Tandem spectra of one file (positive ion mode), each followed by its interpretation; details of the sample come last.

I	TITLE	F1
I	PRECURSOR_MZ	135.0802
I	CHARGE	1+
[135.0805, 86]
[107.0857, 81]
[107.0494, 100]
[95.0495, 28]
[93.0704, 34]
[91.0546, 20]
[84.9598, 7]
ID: Peaks explained: 107.0857 C8H11+, 107.0494 C7H7O+, 95.0495 C6H7O+, 93.0704 C7H9+. The ion is C9H11O+. Elutes at 193 s.

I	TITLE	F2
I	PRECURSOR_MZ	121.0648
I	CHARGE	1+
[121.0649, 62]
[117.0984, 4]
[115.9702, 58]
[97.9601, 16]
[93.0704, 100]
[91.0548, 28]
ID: Assigned ions: 93.0704 C7H9+, 91.0548 C7H7+. The ion is C8H9O+. Likely class: Benzene and substituted derivatives. Elutes at 227 s.

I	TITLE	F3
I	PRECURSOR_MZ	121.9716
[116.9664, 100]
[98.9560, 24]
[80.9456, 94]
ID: Unknown. Elutes at 67 s.

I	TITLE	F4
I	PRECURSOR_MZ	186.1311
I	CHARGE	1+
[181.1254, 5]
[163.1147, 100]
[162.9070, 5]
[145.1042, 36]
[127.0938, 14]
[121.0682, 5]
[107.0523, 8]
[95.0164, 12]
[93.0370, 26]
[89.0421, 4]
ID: No annotation. Elutes at 192 s.

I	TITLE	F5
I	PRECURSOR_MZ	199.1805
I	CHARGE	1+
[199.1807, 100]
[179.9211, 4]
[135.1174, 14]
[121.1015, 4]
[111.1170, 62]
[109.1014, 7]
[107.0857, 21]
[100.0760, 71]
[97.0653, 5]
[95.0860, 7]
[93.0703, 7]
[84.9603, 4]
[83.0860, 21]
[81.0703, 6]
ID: Best ion formula, uncertain: C11H23N2O+. Another ion of the same compound would help confirm this. Elutes at 233 s.

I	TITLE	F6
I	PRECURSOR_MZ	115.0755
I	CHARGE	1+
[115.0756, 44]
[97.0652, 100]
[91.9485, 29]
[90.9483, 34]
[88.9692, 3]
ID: C6H11O2+; most likely C6H10O2 as [M+H]+. No structure assigned. Elutes at 14 s.
Chance of each structure for C6H10O2 [M+H]+: 2-Hexenoic acid, CCCC=CC(=O)O 0.13 | Hexane-2,5-dione, CC(=O)CCC(C)=O 0.07 | 4-Methyl-2-pentenoic acid, CC(C)C=CC(=O)O 0.04 | 5-Hexanolide, CC1CCCC(=O)O1 0.04 | Cyclopentanecarboxylic acid, O=C(O)C1CCCC1 0.03 | something else 0.69

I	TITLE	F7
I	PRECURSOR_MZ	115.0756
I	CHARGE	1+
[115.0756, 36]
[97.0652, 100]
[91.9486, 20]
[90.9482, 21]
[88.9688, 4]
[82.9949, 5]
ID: C6H11O2+; most likely C6H10O2 as [M+H]+. No structure assigned. Elutes at 164 s.
Chance of each structure for C6H10O2 [M+H]+: 2-Hexenoic acid, CCCC=CC(=O)O 0.13 | Hexane-2,5-dione, CC(=O)CCC(C)=O 0.07 | 4-Methyl-2-pentenoic acid, CC(C)C=CC(=O)O 0.04 | 5-Hexanolide, CC1CCCC(=O)O1 0.04 | Cyclopentanecarboxylic acid, O=C(O)C1CCCC1 0.03 | something else 0.69

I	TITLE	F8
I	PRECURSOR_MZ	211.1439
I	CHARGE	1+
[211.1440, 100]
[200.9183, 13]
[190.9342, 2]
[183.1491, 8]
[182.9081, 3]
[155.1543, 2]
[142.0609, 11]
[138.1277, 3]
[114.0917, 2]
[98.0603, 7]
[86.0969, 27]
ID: Fragment formulas: 183.1491 C10H19N2O+, 98.0603 C5H8NO+, 86.0969 C5H12N+. C11H19N2O2+; most likely C11H18N2O2 as [M+H]+. No structure assigned. Likely class: Carboxylic acids and derivatives. Elutes at 154 s.
Chance of each structure for C11H18N2O2 [M+H]+: Cyclo(proline-leucine), CC(C)CC1NC(=O)C2CCCN2C1=O 0.19 | CCCCC1NC(=O)C2CCCN2C1=O 0.04 | something else 0.77

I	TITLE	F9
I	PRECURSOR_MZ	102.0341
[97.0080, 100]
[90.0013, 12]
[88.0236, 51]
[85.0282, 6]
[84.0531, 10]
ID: No confident match or formula. Elutes at 85 s.

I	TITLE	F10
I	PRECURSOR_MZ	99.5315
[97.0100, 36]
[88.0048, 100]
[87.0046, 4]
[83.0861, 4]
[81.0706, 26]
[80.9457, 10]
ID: Unassigned. Elutes at 170 s.

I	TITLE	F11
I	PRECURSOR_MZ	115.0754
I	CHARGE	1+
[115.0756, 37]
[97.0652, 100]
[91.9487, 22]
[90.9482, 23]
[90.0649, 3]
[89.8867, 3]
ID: C6H11O2+; most likely C6H10O2 as [M+H]+. No structure assigned. Elutes at 152 s.
Chance of each structure for C6H10O2 [M+H]+: 2-Hexenoic acid, CCCC=CC(=O)O 0.13 | Hexane-2,5-dione, CC(=O)CCC(C)=O 0.07 | 4-Methyl-2-pentenoic acid, CC(C)C=CC(=O)O 0.04 | 5-Hexanolide, CC1CCCC(=O)O1 0.04 | Cyclopentanecarboxylic acid, O=C(O)C1CCCC1 0.03 | something else 0.69

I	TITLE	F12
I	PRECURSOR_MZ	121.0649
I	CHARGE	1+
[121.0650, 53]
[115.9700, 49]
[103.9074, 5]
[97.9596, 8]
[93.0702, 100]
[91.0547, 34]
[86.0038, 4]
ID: Main product ions: 93.0702 C7H9+, 91.0547 C7H7+. The ion is C8H9O+. Likely class: Benzene and substituted derivatives. Elutes at 234 s.

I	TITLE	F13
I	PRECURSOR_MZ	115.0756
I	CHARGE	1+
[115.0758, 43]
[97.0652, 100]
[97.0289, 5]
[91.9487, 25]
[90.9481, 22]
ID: C6H11O2+; most likely C6H10O2 as [M+H]+. No structure assigned. Elutes at 102 s.
Chance of each structure for C6H10O2 [M+H]+: 2-Hexenoic acid, CCCC=CC(=O)O 0.13 | Hexane-2,5-dione, CC(=O)CCC(C)=O 0.07 | 4-Methyl-2-pentenoic acid, CC(C)C=CC(=O)O 0.04 | 5-Hexanolide, CC1CCCC(=O)O1 0.04 | Cyclopentanecarboxylic acid, O=C(O)C1CCCC1 0.03 | something else 0.69

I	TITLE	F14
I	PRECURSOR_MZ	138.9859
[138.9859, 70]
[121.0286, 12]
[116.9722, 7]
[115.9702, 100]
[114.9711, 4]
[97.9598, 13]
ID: No annotation. Elutes at 38 s.

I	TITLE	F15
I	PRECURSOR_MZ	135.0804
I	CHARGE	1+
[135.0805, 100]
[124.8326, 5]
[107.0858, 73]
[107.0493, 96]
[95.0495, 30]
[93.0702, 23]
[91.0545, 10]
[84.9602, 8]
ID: Peaks explained: 107.0858 C8H11+, 107.0493 C7H7O+, 95.0495 C6H7O+, 93.0702 C7H9+, 91.0545 C7H7+. The ion is C9H11O+. Elutes at 138 s.

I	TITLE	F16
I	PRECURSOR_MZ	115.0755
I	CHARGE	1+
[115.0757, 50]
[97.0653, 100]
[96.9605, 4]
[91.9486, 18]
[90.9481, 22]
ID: C6H11O2+; most likely C6H10O2 as [M+H]+. No structure assigned. Elutes at 92 s.
Chance of each structure for C6H10O2 [M+H]+: 2-Hexenoic acid, CCCC=CC(=O)O 0.13 | Hexane-2,5-dione, CC(=O)CCC(C)=O 0.07 | 4-Methyl-2-pentenoic acid, CC(C)C=CC(=O)O 0.04 | 5-Hexanolide, CC1CCCC(=O)O1 0.04 | Cyclopentanecarboxylic acid, O=C(O)C1CCCC1 0.03 | something else 0.69

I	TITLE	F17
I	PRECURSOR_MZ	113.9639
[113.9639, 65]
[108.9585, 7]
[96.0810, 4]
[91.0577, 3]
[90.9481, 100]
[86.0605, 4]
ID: No confident match or formula. Elutes at 19 s.

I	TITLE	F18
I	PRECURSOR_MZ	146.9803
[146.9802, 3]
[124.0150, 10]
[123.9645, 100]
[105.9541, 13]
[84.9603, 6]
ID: No annotation. Elutes at 223 s.

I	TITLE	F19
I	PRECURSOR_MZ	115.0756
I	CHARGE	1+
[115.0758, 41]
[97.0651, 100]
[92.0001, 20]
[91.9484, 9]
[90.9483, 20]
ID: C6H11O2+; most likely C6H10O2 as [M+H]+. No structure assigned. Elutes at 257 s.
Chance of each structure for C6H10O2 [M+H]+: 2-Hexenoic acid, CCCC=CC(=O)O 0.13 | Hexane-2,5-dione, CC(=O)CCC(C)=O 0.07 | 4-Methyl-2-pentenoic acid, CC(C)C=CC(=O)O 0.04 | 5-Hexanolide, CC1CCCC(=O)O1 0.04 | Cyclopentanecarboxylic acid, O=C(O)C1CCCC1 0.03 | something else 0.69

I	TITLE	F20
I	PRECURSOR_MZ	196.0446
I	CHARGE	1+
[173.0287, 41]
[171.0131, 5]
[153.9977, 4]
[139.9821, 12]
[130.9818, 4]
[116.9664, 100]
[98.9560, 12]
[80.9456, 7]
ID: Unknown. Elutes at 57 s.

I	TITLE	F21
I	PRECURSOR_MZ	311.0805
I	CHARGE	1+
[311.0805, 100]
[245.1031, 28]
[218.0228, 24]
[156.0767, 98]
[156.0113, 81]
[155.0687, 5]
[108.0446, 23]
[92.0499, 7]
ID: Peaks explained: 156.0767 C6H10N3O2+, 156.0113 C6H6NO2S+. Sulfadimethoxine, C12H14N4O4S, [M+H]+, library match (level 2). SMILES COc1cc(NS(=O)(=O)c2ccc(N)cc2)nc(OC)n1. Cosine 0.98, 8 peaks. Elutes at 207 s.

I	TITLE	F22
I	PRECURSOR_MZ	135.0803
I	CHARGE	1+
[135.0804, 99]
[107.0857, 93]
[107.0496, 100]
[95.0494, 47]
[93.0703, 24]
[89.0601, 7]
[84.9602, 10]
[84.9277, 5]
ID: The ion is C9H11O+. Elutes at 246 s.

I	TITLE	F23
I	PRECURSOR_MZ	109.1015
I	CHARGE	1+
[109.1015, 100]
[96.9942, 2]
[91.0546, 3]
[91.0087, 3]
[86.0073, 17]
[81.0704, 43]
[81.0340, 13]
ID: The ion is C8H13+. Elutes at 77 s.

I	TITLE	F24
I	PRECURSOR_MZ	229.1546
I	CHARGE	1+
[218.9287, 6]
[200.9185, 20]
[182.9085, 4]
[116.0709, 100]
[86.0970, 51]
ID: C11H21N2O3+; most likely C11H20N2O3 as [M+H]+. No structure assigned. Elutes at 48 s.
Chance of each structure for C11H20N2O3 [M+H]+: H-Ile-Pro-OH, CCC(C)C(N)C(=O)N1CCCC1C(=O)O 0.20 | Leucylproline, CC(C)CC(N)C(=O)N1CCCC1C(=O)O 0.11 | something else 0.69

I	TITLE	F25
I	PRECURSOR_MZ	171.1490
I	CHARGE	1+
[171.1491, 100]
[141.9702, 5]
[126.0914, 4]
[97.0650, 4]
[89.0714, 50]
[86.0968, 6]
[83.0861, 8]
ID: Assigned ions: 126.0914 C7H12NO+, 97.0650 C6H9O+, 89.0714 C3H9N2O+, 86.0968 C5H12N+, 83.0861 C6H11+. C9H19N2O+; most likely C9H18N2O as [M+H]+. No structure assigned. Elutes at 45 s.
Chance of each structure for C9H18N2O [M+H]+: 3-Cyclohexyl-1,1-dimethylurea, CN(C)C(=O)NC1CCCCC1 0.20 | 2-amino-N-cyclohexylpropanamide, CC(N)C(=O)NC1CCCCC1 0.05 | [(E)-hex-2-enyl] N,N-dimethylcarbamimidate, CCCC=CCOC(=N)N(C)C 0.04 | something else 0.71

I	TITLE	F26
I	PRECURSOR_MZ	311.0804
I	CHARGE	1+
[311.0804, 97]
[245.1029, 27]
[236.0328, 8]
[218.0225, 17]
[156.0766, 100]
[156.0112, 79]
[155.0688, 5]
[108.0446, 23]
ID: Fragment formulas: 156.0766 C6H10N3O2+, 156.0112 C6H6NO2S+. Level 2: Sulfadimethoxine | C12H14N4O4S | [M+H]+ | COc1cc(NS(=O)(=O)c2ccc(N)cc2)nc(OC)n1. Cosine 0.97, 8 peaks. Elutes at 213 s.

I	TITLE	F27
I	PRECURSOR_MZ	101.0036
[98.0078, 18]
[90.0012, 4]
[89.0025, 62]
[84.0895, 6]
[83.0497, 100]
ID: Not annotated. Elutes at 218 s.

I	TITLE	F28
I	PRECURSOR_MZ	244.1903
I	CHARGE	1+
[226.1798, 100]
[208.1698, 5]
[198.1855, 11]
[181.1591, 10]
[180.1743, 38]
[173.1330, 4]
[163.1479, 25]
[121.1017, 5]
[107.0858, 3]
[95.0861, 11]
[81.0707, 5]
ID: Main product ions: 226.1798 C13H24NO2+, 180.1743 C12H22N+, 163.1479 C12H19+, 95.0861 C7H11+. C13H26NO3+; most likely C13H25NO3 as [M+H]+. No structure assigned. Likely class: Fatty Acyls. Elutes at 248 s.
Chance of each structure for C13H25NO3 [M+H]+: 13-amino-13-oxotridecanoic acid, NC(=O)CCCCCCCCCCCC(=O)O (in silico) 0.21 | something else 0.79

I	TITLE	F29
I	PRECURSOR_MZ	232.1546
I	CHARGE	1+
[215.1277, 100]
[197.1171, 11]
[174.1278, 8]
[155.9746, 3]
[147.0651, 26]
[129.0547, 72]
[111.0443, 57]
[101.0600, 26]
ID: Peaks explained: 215.1277 C11H19O4+, 197.1171 C11H17O3+, 147.0651 C6H11O4+, 129.0547 C6H9O3+, 111.0443 C6H7O2+, 101.0600 C5H9O2+. The ion is C11H22NO4+. Elutes at 243 s.

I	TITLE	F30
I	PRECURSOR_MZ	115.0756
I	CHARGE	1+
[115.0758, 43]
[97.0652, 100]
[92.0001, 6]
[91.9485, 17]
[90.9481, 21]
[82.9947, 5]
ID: C6H11O2+; most likely C6H10O2 as [M+H]+. No structure assigned. Elutes at 219 s.
Chance of each structure for C6H10O2 [M+H]+: 2-Hexenoic acid, CCCC=CC(=O)O 0.13 | Hexane-2,5-dione, CC(=O)CCC(C)=O 0.07 | 4-Methyl-2-pentenoic acid, CC(C)C=CC(=O)O 0.04 | 5-Hexanolide, CC1CCCC(=O)O1 0.04 | Cyclopentanecarboxylic acid, O=C(O)C1CCCC1 0.03 | something else 0.69

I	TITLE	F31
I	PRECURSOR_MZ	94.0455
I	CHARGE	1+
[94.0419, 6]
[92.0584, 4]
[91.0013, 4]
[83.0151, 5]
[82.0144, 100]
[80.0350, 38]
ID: Unassigned. Elutes at 147 s.

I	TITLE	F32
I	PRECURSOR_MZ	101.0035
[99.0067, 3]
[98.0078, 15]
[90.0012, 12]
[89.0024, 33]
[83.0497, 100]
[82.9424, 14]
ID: No confident match or formula. Elutes at 118 s.

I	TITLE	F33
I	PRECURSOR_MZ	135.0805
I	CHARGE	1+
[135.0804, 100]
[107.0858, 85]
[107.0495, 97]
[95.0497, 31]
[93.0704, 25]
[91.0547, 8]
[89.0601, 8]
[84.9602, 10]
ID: The ion is C9H11O+. Elutes at 155 s.

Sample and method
Source: Streptomyces albus
MS platform: Q Exactive
Preparation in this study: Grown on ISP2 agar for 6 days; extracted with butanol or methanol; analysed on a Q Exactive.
This injection: strain: ATCC 21838; medium: ISP2 agar; time: 6 days
Dataset: Streptomyces albus ATCC 21838
